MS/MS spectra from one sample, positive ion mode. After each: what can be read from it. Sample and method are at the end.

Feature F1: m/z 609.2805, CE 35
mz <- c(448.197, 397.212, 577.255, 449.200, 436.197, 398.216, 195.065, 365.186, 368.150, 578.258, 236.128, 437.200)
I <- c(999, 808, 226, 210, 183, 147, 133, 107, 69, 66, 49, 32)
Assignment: Neutral formula C33H40N2O9 ([M+H]+); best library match Reserpine, SMILES COC(=O)C1C2CC3c4[nH]c5cc(OC)ccc5c4CCN3CC2CC(OC(=O)c2cc(OC)c(OC)c(OC)c2)C1OC. Class: Yohimbine alkaloids. It comes off at 0.1 min.
Peak assignments: m/z 195.065 C10H11O4+ (*C(=O)c1cc(OC)c(OC)c(OC)c1); m/z 236.128 C13H18NO3+; m/z 365.186 C22H25N2O3+; m/z 368.150 C21H22NO5+; m/z 397.212 C23H29N2O4+; m/z 436.197 C22H30NO8+; m/z 448.197 C23H30NO8+; m/z 577.255 C32H37N2O8+ (loss of CH4O)

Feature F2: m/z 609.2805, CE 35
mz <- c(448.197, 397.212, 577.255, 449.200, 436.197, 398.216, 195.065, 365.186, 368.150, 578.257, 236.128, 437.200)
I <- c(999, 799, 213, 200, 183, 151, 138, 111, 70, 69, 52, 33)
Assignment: [M+H]+, C33H40N2O9, COC(=O)C1C2CC3c4[nH]c5cc(OC)ccc5c4CCN3CC2CC(OC(=O)c2cc(OC)c(OC)c(OC)c2)C1OC, Reserpine [level 2]. It comes off at 0.9 min.
Peak assignments: m/z 195.065 C10H11O4+ (*C(=O)c1cc(OC)c(OC)c(OC)c1); m/z 236.128 C13H18NO3+; m/z 365.186 C22H25N2O3+; m/z 368.150 C21H22NO5+; m/z 397.212 C23H29N2O4+; m/z 436.197 C22H30NO8+; m/z 448.197 C23H30NO8+; m/z 577.255 C32H37N2O8+ (loss of CH4O)

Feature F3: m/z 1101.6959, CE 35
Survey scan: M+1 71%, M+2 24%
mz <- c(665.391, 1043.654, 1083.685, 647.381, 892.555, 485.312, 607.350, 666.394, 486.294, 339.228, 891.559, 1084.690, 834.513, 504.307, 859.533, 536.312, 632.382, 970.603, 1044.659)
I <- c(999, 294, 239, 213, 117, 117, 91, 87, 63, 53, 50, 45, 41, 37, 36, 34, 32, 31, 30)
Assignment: [M+H]+ of C60H92N8O11: Aureobasidin A, CCC(C)C1NC(=O)C2CCCN2C(=O)C(Cc2ccccc2)N(C)C(=O)C(Cc2ccccc2)NC(=O)C(C(C)C)N(C)C(=O)C(C(C)CC)OC(=O)C(C(C)(C)O)N(C)C(=O)C(CC(C)C)NC(=O)C(C(C)C)N(C)C1=O, or an isomer much like it. Confidence 1.00. It comes off at 5.3 min.
Peak assignments: m/z 339.228 C18H31N2O4+; m/z 1043.654 C57H87N8O10+ (loss of C3H6O); m/z 1083.685 C60H91N8O10+ (loss of H2O)
Ranked candidates for C60H92N8O11 [M+H]+: 0.34 Aureobasidin A, CCC(C)C1NC(=O)C2CCCN2C(=O)C(Cc2ccccc2)N(C)C(=O)C(Cc2ccccc2)NC(=O)C(C(C)C)N(C)C(=O)C(C(C)CC)OC(=O)C(C(C)(C)O)N(C)C(=O)C(CC(C)C)NC(=O)C(C(C)C)N(C)C1=O; 0.14 CCC(C)C1OC(=O)C(C(C)(C)O)N(C)C(=O)C(CC(C)C)NC(=O)C(C(C)C)N(C)C(=O)C(CC(C)C)NC(=O)C2CCCN2C(=O)C(Cc2ccccc2)N(C)C(=O)C(Cc2ccccc2)NC(=O)C(C(C)C)N(C)C1=O; 0.04 CCC(C)C1NC(=O)C2CCN(C2)C(=O)C(Cc2ccccc2)N(C)C(=O)C(Cc2ccccc2)NC(=O)C(C(C)C)N(C)C(=O)C(C(C)CC)OC(=O)C(C(C)(C)O)N(C)C(=O)C(CC(C)C)NC(=O)C(C(C)C)N(C)C1=O; 0.48 not listed

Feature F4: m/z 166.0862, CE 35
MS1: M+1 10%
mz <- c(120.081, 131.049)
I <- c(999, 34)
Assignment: C9H11NO2, seen as [M+H]+; assigned to Phenylalanine, NC(Cc1ccccc1)C(=O)O. Likely class: Carboxylic acids and derivatives. Confidence 0.93. It comes off at 9.8 min.
Peak assignments: m/z 120.081 C8H10N+ phenylalanine immonium
Ranked candidates for C9H11NO2 [M+H]+: 0.93 Phenylalanine, NC(Cc1ccccc1)C(=O)O; 0.07 not listed

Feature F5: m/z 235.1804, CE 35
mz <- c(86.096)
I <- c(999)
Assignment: C14H23N2O+; most likely C14H22N2O as [M+H]+. No structure assigned. Confidence 0.92. It comes off at 10.1 min.
Peak assignments: m/z 86.096 C5H12N+

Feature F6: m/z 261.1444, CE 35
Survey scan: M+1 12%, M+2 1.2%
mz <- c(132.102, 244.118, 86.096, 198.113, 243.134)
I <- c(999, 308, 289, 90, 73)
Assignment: [M+H]+ of C11H20N2O5. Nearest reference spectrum gamma-Glutamylleucine, CC(C)CC(N=C(O)CCC(N)C(=O)O)C(=O)O; the fit is partial, so an isomer is as likely. Class: Carboxylic acids and derivatives. It comes off at 10.7 min.
Peak assignments: m/z 86.096 C5H12N+; m/z 132.102 C6H14NO2+; m/z 198.113 C10H16NO3+ (loss of CH5NO2); m/z 243.134 C11H19N2O4+ (loss of H2O); m/z 244.118 C11H18NO5+ (loss of NH3)

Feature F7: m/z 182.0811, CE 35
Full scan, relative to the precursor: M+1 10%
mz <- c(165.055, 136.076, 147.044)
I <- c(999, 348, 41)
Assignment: C9H12NO3+; most likely C9H11NO3 as [M+H]+. No structure assigned. Confidence 0.81. It comes off at 11.8 min.
Peak assignments: m/z 136.076 C8H10NO+ (loss of CH2O2); m/z 147.044 C9H7O2+ (loss of H2O + NH3); m/z 165.055 C9H9O3+ (loss of NH3)
Ranked candidates for C9H11NO3 [M+H]+: 0.32 Tyrosine, NC(Cc1ccc(O)cc1)C(=O)O; 0.68 not listed

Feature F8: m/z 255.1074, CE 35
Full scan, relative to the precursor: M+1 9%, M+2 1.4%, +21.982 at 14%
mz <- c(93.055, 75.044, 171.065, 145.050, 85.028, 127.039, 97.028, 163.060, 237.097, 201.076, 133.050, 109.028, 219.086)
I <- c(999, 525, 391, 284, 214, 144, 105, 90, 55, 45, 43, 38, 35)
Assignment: C9H19O8+; most likely C9H18O8 as [M+H]+. No structure assigned. Confidence 1.00. It comes off at 12.3 min.
Peak assignments: m/z 75.044 C3H7O2+; m/z 85.028 C4H5O2+; m/z 93.055 C3H9O3+; m/z 97.028 C5H5O2+; m/z 127.039 C6H7O3+; m/z 133.050 C5H9O4+; m/z 145.050 C6H9O4+; m/z 163.060 C6H11O5+ (loss of C3H8O3); m/z 171.065 C8H11O4+ (loss of CH8O4); m/z 201.076 C9H13O5+ (loss of 3 H2O); m/z 237.097 C9H17O7+ (loss of H2O)
Ranked candidates for C9H18O8 [M+H]+: 0.28 OCC(O)COC1OC(CO)C(O)C(O)C1O; 0.18 2-(alpha-galactosyl)glycerol, OCC(CO)OC1OC(CO)C(O)C(O)C1O; 0.14 3-(2,3-dihydroxypropoxy)-6-(hydroxymethyl)oxane-2,4,5-triol, OCC(O)COC1C(O)OC(CO)C(O)C1O; 0.03 O=C(CC(O)OCC(O)CO)OCC(O)CO; 0.03 6-(2,3-dihydroxypropoxymethyl)oxane-2,3,4,5-tetrol, OCC(O)COCC1OC(O)C(O)C(O)C1O; 0.34 not listed

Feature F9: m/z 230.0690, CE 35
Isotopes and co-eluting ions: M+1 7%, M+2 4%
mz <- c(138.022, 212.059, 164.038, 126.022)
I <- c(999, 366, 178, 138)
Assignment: Neutral formula C6H15NO6S ([M+H]+); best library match TES, SMILES O=S(=O)(O)CCNC(CO)(CO)CO. Compound class: Organic sulfonic acids and derivatives. It comes off at 12.8 min.
Peak assignments: m/z 126.022 C2H8NO3S+; m/z 138.022 C3H8NO3S+ (loss of C3H8O3); m/z 164.038 C5H10NO3S+ (loss of CH6O3); m/z 212.059 C6H14NO5S+ (loss of H2O)

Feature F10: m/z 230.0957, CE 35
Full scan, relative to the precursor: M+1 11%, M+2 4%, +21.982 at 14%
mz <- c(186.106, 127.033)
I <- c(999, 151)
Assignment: The ion is C9H16N3O2S+. Confidence 1.00. It comes off at 13.8 min.
Peak assignments: m/z 127.033 C5H7N2S+; m/z 186.106 C8H16N3S+ (loss of CO2)

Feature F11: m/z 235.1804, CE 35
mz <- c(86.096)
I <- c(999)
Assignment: C14H23N2O+; most likely C14H22N2O as [M+H]+. No structure assigned. Confidence 0.92. It comes off at 16.4 min.
Peak assignments: m/z 86.096 C5H12N+

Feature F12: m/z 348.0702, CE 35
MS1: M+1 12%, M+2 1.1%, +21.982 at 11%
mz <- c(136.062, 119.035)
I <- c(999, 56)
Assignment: The ion is C10H15N5O7P+. Confidence 1.00. It comes off at 19.2 min.
Peak assignments: m/z 119.035 C5H3N4+; m/z 136.062 C5H6N5+
Ranked candidates for C10H14N5O7P [M+H]+: 0.26 2'-Adenylic acid, Nc1ncnc2c1ncn2C1OC(CO)C(O)C1OP(=O)(O)O; 0.05 adenosine 5'-monophosphate, Nc1ncnc2c1ncn2C1OC(COP(=O)(O)O)C(O)C1O; 0.69 not listed

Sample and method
Organism listed for the study: Synechocystis sp. PCC 6803
Instrument: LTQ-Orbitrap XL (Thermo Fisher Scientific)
Sample metadata: strain: PCC 6803; organism: Synechocystis sp. PCC 6803
Title: Synechocystis sp. metabolite analysis
